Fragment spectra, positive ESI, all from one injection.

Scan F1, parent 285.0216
- major: 156.0119 [C6H6NO2S+], 285.0219 [precursor]
- minor: 92.0496 [C6H6N+], 108.0440 [C6H6NO+], 130.0172 [C4H5ClN3+], 157.0133, 158.0098
Annotation?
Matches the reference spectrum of Sulfachloropyridazine. Formula C10H9ClN4O2S, ion [M+H]+, structure Nc1ccc(S(=O)(=O)Nc2ccc(Cl)nn2)cc1. Alternative with the same formula: Sulfaclozine (Nc1ccc(S(=O)(=O)Nc2cncc(Cl)n2)cc1). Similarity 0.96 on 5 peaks. Retention time: 2.5 min.

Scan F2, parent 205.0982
- major: 146.0609 [C9H8NO+ (C2H5NO lost)], 188.0716 [C11H10NO2+ (NH3 lost)], 205.0985 [precursor]
- minor: 118.0655 [C8H8N+ (C3H5NO2 lost)], 132.0817 [C9H10N+ (C2H3NO2 lost)], 143.0729, 144.0805 [C10H10N+ (CH3NO2 lost)], 159.0934, 189.0761
Best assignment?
Putatively Tryptophan (C11H12N2O2, [M+H]+): NC(Cc1c[nH]c2ccccc12)C(=O)O Ambiguous: O=C(O)CNCc1c[nH]c2ccccc12 fits too. Class: Indoles and derivatives. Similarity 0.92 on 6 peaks. Retention time: 1.4 min.

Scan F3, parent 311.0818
- major: 311.0821 [precursor]
- minor: 92.0488 [C6H6N+], 108.0434 [C4H4N4+•], 127.0533, 141.0545, 154.0634, 155.0691 [C6H9N3O2+•], 156.0121 [C6H6NO2S+], 156.0507, 156.0780 [C6H10N3O2+], 157.0157, 157.0783, 173.0594, 218.0232 [C6H8N3O4S+ (C6H7N lost)], 230.0826, 236.0314, 245.1016
Which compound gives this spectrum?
[M+H]+ of Sulfadimethoxine (C12H14N4O4S); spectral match. COc1cc(NS(=O)(=O)c2ccc(N)cc2)nc(OC)n1 The isomer Sulfadoxine (COc1ncnc(NS(=O)(=O)c2ccc(N)cc2)c1OC) fits about as well. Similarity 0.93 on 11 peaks. Retention time: 3.3 min.

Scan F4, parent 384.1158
- major: 162.0771, 252.0735 [C9H10N5O4+ from *n1cnc2c(NC(CC(=O)O)C(=O)O)ncnc21], 384.1164 [precursor]
- minor: 136.0601 [C4H10NO4+], 188.0581 [C8H6N5O+], 192.0541, 206.0656, 234.0636 [C9H8N5O3+], 253.0745
Which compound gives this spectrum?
[M+H]+, C14H17N5O8, O=C(O)CC(Nc1ncnc2c1ncn2C1OC(CO)C(O)C1O)C(=O)O, S-N6-succinyladenosine [level 2]. (Nucleosides, nucleotides, and analogues / Purine nucleosides). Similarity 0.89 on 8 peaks. Retention time: 1.3 min.

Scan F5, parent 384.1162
- major: 252.0738 [C9H10N5O4+ from *n1cnc2c(NC(CC(=O)O)C(=O)O)ncnc21], 384.1161 [precursor]
- minor: 136.0621 [C5H6N5+ protonated adenine], 162.0790 [C9H10N2O+•], 188.0577 [C8H6N5O+], 192.0526 [C7H6N5O2+], 206.0687 [C8H8N5O2+], 234.0632 [C9H8N5O3+], 253.0772
Identity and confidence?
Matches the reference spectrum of S-N6-succinyladenosine. Formula C14H17N5O8, ion [M+H]+, structure O=C(O)CC(Nc1ncnc2c1ncn2C1OC(CO)C(O)C1O)C(=O)O. Belongs to Purine nucleosides. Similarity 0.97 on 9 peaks. Retention time: 1.5 min.

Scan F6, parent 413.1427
- major: 136.0629 [C5H6N5+], 162.0417 [C6H4N5O+], 281.1007 [C10H13N6O4+]
- minor: 120.0651 [C4H10NO3+], 137.0645, 163.0469, 268.1036, 282.1055, 413.1462 [precursor]
Annotation?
C15H20N6O8, [M+H]+: N6-Threonylcarbamoyladenosine or an isomer (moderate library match). CC(O)C(NC(=O)Nc1ncnc2c1ncn2C1OC(CO)C(O)C1O)C(=O)O. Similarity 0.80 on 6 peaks. Retention time: 1.8 min.

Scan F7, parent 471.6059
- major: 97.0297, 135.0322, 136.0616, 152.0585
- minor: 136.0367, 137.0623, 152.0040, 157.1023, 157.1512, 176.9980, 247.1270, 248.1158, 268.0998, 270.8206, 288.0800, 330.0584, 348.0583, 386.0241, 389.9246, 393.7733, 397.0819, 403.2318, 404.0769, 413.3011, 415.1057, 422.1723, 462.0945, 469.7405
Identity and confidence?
No confident match or formula. Retention time: 1.5 min.

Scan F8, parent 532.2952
- major: 478.2674, 496.2723 [C26H42NO6S+ (2 H2O lost)], 497.2708
- minor: 85.0174, 126.0211, 135.1181 [C10H15+], 151.1129 [C10H15O+], 159.1130, 161.1372 [C9H21S+], 169.0221, 173.1020, 173.1372 [C10H21S+], 178.0549, 222.0952 [C12H16NOS+], 224.0569 [C10H10NO5+], 239.1840 [C15H27S+], 325.2565 [C20H37OS+], 337.6899, 353.2479 [C24H33O2+], 460.2546 [C26H38NO4S+ (H8O4 lost)], 461.2534, 479.2709, 480.2599, 496.1916, 498.2804, 514.2841 [C26H44NO7S+ (H2O lost)], 527.2036, 529.3967
Annotation?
Ion formula C26H46NO8S+; adduct and structure open. Retention time: 3.2 min.
Candidates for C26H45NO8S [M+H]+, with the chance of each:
16% CCC12CCC(O)CC1C(O)C(O)C1C3CCC(C(C)CCC(=O)NCCS(=O)(=O)O)C3C(O)CC12
14% CC(CC(O)C(=O)NCCS(=O)(=O)O)C1CC(O)C2C3C(O)CC4CC(O)CCC4(C)C3CCC12C
8% CC(CC(O)C(=O)NCCS(=O)(=O)O)C1CCC2C3C(O)CC4CC(O)CCC4(C)C3CC(O)C12C
6% CC(CCC(=O)NCCS(=O)(=O)O)C1CCC2C3C(O)CC4C(O)C(O)CCC4(C)C3CC(O)C12C
56% not listed

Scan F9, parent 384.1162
- major: 162.0786 [C7H8N5+], 252.0737 [C9H10N5O4+ from *n1cnc2c(NC(CC(=O)O)C(=O)O)ncnc21], 384.1157 [precursor]
- minor: 136.0622 [C5H6N5+ protonated adenine], 148.0629 [C6H6N5+], 188.0567, 192.0534 [C9H8N2O3+•], 206.0680 [C8H8N5O2+], 234.0627 [C9H8N5O3+], 253.0730 [C13H9N4O2+]
Annotation?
Putatively S-N6-succinyladenosine (C14H17N5O8, [M+H]+): O=C(O)CC(Nc1ncnc2c1ncn2C1OC(CO)C(O)C1O)C(=O)O Stereochemistry is not determined. (Nucleosides, nucleotides, and analogues > Purine nucleosides). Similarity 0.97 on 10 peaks. Retention time: 1.4 min.

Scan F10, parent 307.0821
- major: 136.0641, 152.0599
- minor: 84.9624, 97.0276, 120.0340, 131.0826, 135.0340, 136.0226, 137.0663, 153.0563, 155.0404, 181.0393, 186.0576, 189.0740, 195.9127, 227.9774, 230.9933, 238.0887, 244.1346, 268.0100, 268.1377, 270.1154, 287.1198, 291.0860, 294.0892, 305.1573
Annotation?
No annotation. Retention time: 1.3 min.

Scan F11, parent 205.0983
- major: 146.0602 [C9H8NO+ (C2H5NO lost)], 188.0716 [C11H10NO2+ (NH3 lost)], 205.0981 [precursor]
- minor: 118.0653 [C8H8N+ (C3H5NO2 lost)], 132.0791, 143.0746, 144.0817 [C10H10N+ (CH3NO2 lost)], 159.0921 [C10H11N2+ (CH2O2 lost)], 170.0641, 189.0746
Annotation?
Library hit: Tryptophan; C11H12N2O2; [M+H]+; c1ccc2c(CC(N)C(=O)O)c[nH]c2c1. Ambiguous: O=C(O)CNCc1c[nH]c2ccccc12 fits too. Belongs to Indoles and derivatives. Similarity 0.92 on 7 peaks. Retention time: 1.5 min.

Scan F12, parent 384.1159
- major: 252.0736 [C9H10N5O4+ from *n1cnc2c(NC(CC(=O)O)C(=O)O)ncnc21], 384.1158 [precursor]
- minor: 136.0638, 162.0767 [C6H12NO4+], 188.0581 [C8H6N5O+], 192.0520 [C7H6N5O2+], 206.0701, 234.0665, 253.0739
Annotation?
[M+H]+ of S-N6-succinyladenosine (C14H17N5O8); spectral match. O=C(O)CC(Nc1ncnc2c1ncn2C1OC(CO)C(O)C1O)C(=O)O. Belongs to Nucleosides, nucleotides, and analogues > Purine nucleosides. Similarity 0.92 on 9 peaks. Retention time: 1.4 min.

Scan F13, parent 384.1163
- major: 252.0732 [C9H10N5O4+ from *n1cnc2c(NC(CC(=O)O)C(=O)O)ncnc21], 384.1158 [precursor]
- minor: 136.0632, 162.0786 [C7H8N5+], 188.0573 [C8H6N5O+], 192.0543 [C9H8N2O3+•], 206.0674, 234.0633 [C9H8N5O3+], 253.0757
What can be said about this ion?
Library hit: S-N6-succinyladenosine; C14H17N5O8; [M+H]+; O=C(O)CC(Nc1ncnc2c1ncn2C1OC(CO)C(O)C1O)C(=O)O. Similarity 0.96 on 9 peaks. Retention time: 1.5 min.

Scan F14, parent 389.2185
- major: 177.1643 [C13H21+], 195.1750 [C13H23O+]
- minor: 85.0659 [C5H9O+], 99.0800 [C6H11O+], 107.0863 [C8H11+], 109.1032, 121.1036, 125.1058, 135.1177 [C10H15+], 137.1333 [C10H17+], 149.1205, 162.9874 [C4H3O7+], 178.1663, 213.1855 [C13H25O2+], 221.2219, 241.0604, 245.0530, 274.1698, 305.9964, 331.2905, 353.2088, 354.9911, 359.2214, 369.2186, 371.2207, 381.8462, 387.1840, 387.2474
Identity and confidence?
Ion formula C19H33O8+; adduct and structure open. Retention time: 2.8 min.

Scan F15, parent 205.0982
- major: 146.0609 [C9H8NO+ (C2H5NO lost)], 188.0711 [C11H10NO2+ (NH3 lost)], 205.0980 [precursor]
- minor: 118.0657 [C8H8N+ (C3H5NO2 lost)], 144.0809 [C10H10N+ (CH3NO2 lost)], 159.0923 [C10H11N2+ (CH2O2 lost)], 189.0740
Best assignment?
C11H12N2O2, seen as [M+H]+. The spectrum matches Tryptophan, c12ccccc1c(CC(N)C(=O)O)c[nH]2 (MSI level 2). Could also be O=C(O)CNCc1c[nH]c2ccccc12. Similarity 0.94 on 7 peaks. Retention time: 1.5 min.

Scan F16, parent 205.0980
- major: 146.0610 [C9H8NO+ (C2H5NO lost)], 188.0707 [C11H10NO2+ (NH3 lost)], 205.0976 [precursor]
- minor: 118.0653 [C8H8N+ (C3H5NO2 lost)], 132.0816 [C9H10N+ (C2H3NO2 lost)], 143.0734, 144.0825, 159.0919 [C10H11N2+ (CH2O2 lost)], 170.0591, 189.0737
What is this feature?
[M+H]+ of Tryptophan (C11H12N2O2); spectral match. NC(Cc1c[nH]c2ccccc12)C(=O)O The isomer O=C(O)CNCc1c[nH]c2ccccc12 fits about as well. Compound class: Organoheterocyclic compounds / Indoles and derivatives. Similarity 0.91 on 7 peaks. Retention time: 1.4 min.

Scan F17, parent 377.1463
- major: 243.0889 [C12H11N4O2+], 377.1463 [precursor]
- minor: 145.0747, 172.0877 [C10H10N3+], 197.1000, 198.0673 [C11H8N3O+], 200.0791, 216.0795, 244.0890, 359.1277
Annotation?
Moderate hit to Riboflavin, OC(CO)C(O)C(O)Cn1c2nc(=O)nc(O)c-2nc2cc(C)c(C)cc21; C17H20N4O6 as [M+H]+. The formula is firmer than the structure. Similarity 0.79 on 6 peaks. Retention time: 2.1 min.

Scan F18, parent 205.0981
- major: 146.0604 [C9H8NO+ (C2H5NO lost)], 188.0713 [C11H10NO2+ (NH3 lost)], 205.1002
- minor: 118.0661 [C8H8N+ (C3H5NO2 lost)], 132.0816 [C9H10N+ (C2H3NO2 lost)], 144.0837, 159.0913 [C10H11N2+ (CH2O2 lost)], 170.0633, 189.0747
Which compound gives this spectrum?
Tryptophan, C11H12N2O2, [M+H]+, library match (level 2). SMILES c12ccccc1c(CC(N)C(=O)O)c[nH]2 Ambiguous: O=C(O)CNCc1c[nH]c2ccccc12 fits too. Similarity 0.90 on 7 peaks. Retention time: 1.3 min.

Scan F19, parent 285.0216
- major: 108.0443 [C6H6NO+], 156.0121 [C6H6NO2S+], 285.0224 [precursor]
- minor: 92.0500 [C6H6N+], 157.0143, 158.0057
Which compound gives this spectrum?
Ion formula C10H10ClN4O2S+; adduct and structure open. Likely class: Benzene and substituted derivatives. Retention time: 2.5 min.

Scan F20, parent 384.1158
- major: 252.0746, 384.1169 [precursor]
- minor: 136.0628 [C5H6N5+ protonated adenine], 162.0776 [C7H8N5+], 188.0542 [C5H8N4O4+•], 192.0536 [C9H8N2O3+•], 206.0684 [C8H8N5O2+], 234.0631 [C9H8N5O3+], 235.0613, 253.0770
Best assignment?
[M+H]+, C14H17N5O8, O=C(O)CC(Nc1ncnc2c1ncn2C1OC(CO)C(O)C1O)C(=O)O, S-N6-succinyladenosine [level 2]. (Nucleosides, nucleotides, and analogues > Purine nucleosides). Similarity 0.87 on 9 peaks. Retention time: 1.3 min.

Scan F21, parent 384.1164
- major: 252.0736 [C9H10N5O4+ from *n1cnc2c(NC(CC(=O)O)C(=O)O)ncnc21], 384.1171 [precursor]
- minor: 136.0624 [C5H6N5+ protonated adenine], 162.0786 [C7H8N5+], 188.0584 [C10H8N2O2+•], 192.0524 [C7H6N5O2+], 206.0670, 234.0636 [C9H8N5O3+], 253.0765
Identity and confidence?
Neutral formula C14H17N5O8 ([M+H]+); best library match S-N6-succinyladenosine, SMILES O=C(O)CC(Nc1ncnc2c1ncn2C1OC(CO)C(O)C1O)C(=O)O. Stereochemistry is not determined. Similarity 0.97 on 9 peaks. Retention time: 1.5 min.

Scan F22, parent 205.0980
- major: 146.0601 [C9H8NO+ (C2H5NO lost)], 188.0710 [C11H10NO2+ (NH3 lost)], 205.0983 [precursor]
- minor: 118.0670, 132.0807 [C9H10N+ (C2H3NO2 lost)], 144.0802, 159.0921 [C10H11N2+ (CH2O2 lost)], 189.0737
Best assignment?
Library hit: Tryptophan; C11H12N2O2; [M+H]+; C(=O)(O)C(N)Cc1c[nH]c2ccccc12. Alternative with the same formula: O=C(O)CNCc1c[nH]c2ccccc12. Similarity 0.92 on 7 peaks. Retention time: 1.4 min.

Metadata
Organism or sample type: Mus musculus
Mass spectrometer: maXis
Treatment: control with PIC
Material: fetal intestine
Dataset: CalTech murine model autism study
Keywords: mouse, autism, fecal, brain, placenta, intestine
